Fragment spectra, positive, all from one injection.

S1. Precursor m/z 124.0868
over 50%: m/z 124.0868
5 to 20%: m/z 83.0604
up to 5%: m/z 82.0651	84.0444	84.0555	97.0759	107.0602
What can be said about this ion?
The ion is C6H10N3+. Likely class: Diazines. RT = 702 s.
Assigned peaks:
82.0651 = C5H8N+ (CH2N2 lost)
83.0604 = C4H7N2+ (C2H3N lost)
84.0555 = C3H6N3+ (C3H4 lost)
97.0759 = C5H9N2+ (HCN lost)
107.0602 = C6H7N2+ (NH3 lost)
124.0868 = C6H10N3+ (precursor)

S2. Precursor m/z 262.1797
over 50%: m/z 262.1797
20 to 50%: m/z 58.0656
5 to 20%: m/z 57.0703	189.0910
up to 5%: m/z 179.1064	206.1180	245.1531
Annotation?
The ion is C16H24NO2+. RT = 708 s.
Assigned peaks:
57.0703 = C4H9+
58.0656 = C3H8N+
179.1064 = C11H15O2+ (C5H9N lost)
189.0910 = C12H13O2+ (C4H11N lost)
206.1180 = C12H16NO2+ (C4H8 lost)
245.1531 = C16H21O2+ (NH3 lost)
262.1797 = C16H24NO2+ (precursor)

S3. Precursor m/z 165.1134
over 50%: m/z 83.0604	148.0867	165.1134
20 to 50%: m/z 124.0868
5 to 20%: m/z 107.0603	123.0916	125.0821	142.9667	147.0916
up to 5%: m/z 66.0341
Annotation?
The ion is C8H13N4+. RT = 708 s.
Assigned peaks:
66.0341 = C4H4N+ (C4H9N3 lost)
83.0604 = C4H7N2+ (C4H6N2 lost)
107.0603 = C6H7N2+ (C2H6N2 lost)
123.0916 = C7H11N2+ (CH2N2 lost)
124.0868 = C6H10N3+ (C2H3N lost)
125.0821 = C5H9N4+ (C3H4 lost)
148.0867 = C8H10N3+ (NH3 lost)
165.1134 = C8H13N4+ (precursor)

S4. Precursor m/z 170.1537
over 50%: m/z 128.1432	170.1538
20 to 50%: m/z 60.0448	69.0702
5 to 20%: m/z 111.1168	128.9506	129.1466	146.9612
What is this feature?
The ion is C10H20NO+. RT = 708 s.
Assigned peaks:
60.0448 = C2H6NO+
69.0702 = C5H9+
111.1168 = C8H15+ (C2H5NO lost)
128.1432 = C8H18N+ (C2H2O lost)
170.1538 = C10H20NO+ (precursor)

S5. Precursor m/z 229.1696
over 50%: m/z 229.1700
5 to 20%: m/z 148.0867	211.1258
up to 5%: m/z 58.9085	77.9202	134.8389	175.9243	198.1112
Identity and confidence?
Unknown. RT = 705 s

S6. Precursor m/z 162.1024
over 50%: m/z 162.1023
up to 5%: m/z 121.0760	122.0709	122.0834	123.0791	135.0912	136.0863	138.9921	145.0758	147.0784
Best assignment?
The ion is C9H12N3+. RT = 709 s.
Assigned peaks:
121.0760 = C7H9N2+ (C2H3N lost)
122.0709 = C6H8N3+ (C3H4 lost)
122.0834 = C7H10N2+•
123.0791 = C6H9N3+•
135.0912 = C8H11N2+ (HCN lost)
136.0863 = C7H10N3+ (C2H2 lost)
145.0758 = C9H9N2+ (NH3 lost)
147.0784 = C8H9N3+•
162.1023 = C9H12N3+ (precursor)

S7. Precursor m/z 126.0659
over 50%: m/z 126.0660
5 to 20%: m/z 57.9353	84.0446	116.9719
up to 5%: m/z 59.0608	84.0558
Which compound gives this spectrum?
Ion C5H8N3O+, likely [M+H]+ of C5H7N3O; structure open. RT = 680 s.
Assigned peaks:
59.0608 = C2H7N2+ (C3HNO lost)
84.0446 = C4H6NO+ (CH2N2 lost)
84.0558 = C3H6N3+ (C2H2O lost)
126.0660 = C5H8N3O+ (precursor)
Ranked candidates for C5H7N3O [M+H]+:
2-amino-4-hydroxy-6-methylpyrimidine, Cc1cc(O)nc(N)n1 0.16
none of these 0.84

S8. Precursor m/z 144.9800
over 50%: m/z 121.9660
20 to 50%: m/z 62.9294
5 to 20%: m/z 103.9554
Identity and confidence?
No annotation. RT = 707 s

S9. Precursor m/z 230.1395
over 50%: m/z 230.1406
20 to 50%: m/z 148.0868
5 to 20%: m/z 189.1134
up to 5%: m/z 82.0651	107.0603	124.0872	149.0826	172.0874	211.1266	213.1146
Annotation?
The ion is C12H16N5+. Likely class: Diazines. RT = 707 s.
Assigned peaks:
82.0651 = C5H8N+
107.0603 = C6H7N2+
124.0872 = C6H10N3+
148.0868 = C8H10N3+ (C4H6N2 lost)
149.0826 = C7H9N4+ (C5H7N lost)
172.0874 = C10H10N3+ (C2H6N2 lost)
189.1134 = C10H13N4+ (C2H3N lost)
230.1406 = C12H16N5+ (precursor)

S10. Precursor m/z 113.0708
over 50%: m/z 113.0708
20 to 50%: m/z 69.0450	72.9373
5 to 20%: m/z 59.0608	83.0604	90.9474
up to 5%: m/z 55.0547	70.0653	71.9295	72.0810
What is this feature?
Ion C5H9N2O+, likely [M+H]+ of C5H8N2O; structure open. RT = 706 s.
Assigned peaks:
55.0547 = C4H7+ (CH2N2O lost)
59.0608 = C2H7N2+ (C3H2O lost)
69.0450 = C3H5N2+ (C2H4O lost)
70.0653 = C4H8N+ (HNCO lost)
83.0604 = C4H7N2+ (CH2O lost)
113.0708 = C5H9N2O+ (precursor)
Ranked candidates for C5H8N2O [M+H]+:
OCCn1ccnc1 0.18
none of these 0.82

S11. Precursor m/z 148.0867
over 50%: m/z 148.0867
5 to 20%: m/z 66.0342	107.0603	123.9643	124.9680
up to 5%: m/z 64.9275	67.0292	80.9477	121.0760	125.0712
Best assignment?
The ion is C8H10N3+. Possibly formed in the source. RT = 709 s.
Assigned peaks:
66.0342 = C4H4N+ (C4H6N2 lost)
67.0292 = C3H3N2+ (C5H7N lost)
107.0603 = C6H7N2+ (C2H3N lost)
121.0760 = C7H9N2+ (HCN lost)
148.0867 = C8H10N3+ (precursor)

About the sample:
Sample origin: Rattus
Acquired on: Q Exactive
Preparation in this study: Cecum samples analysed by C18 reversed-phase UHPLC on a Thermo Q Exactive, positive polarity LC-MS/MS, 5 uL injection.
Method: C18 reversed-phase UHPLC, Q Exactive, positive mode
Material: cecum
Study: SEED - Rat Cecum
Tags: SEED, CMI, rat, cecum
MassIVE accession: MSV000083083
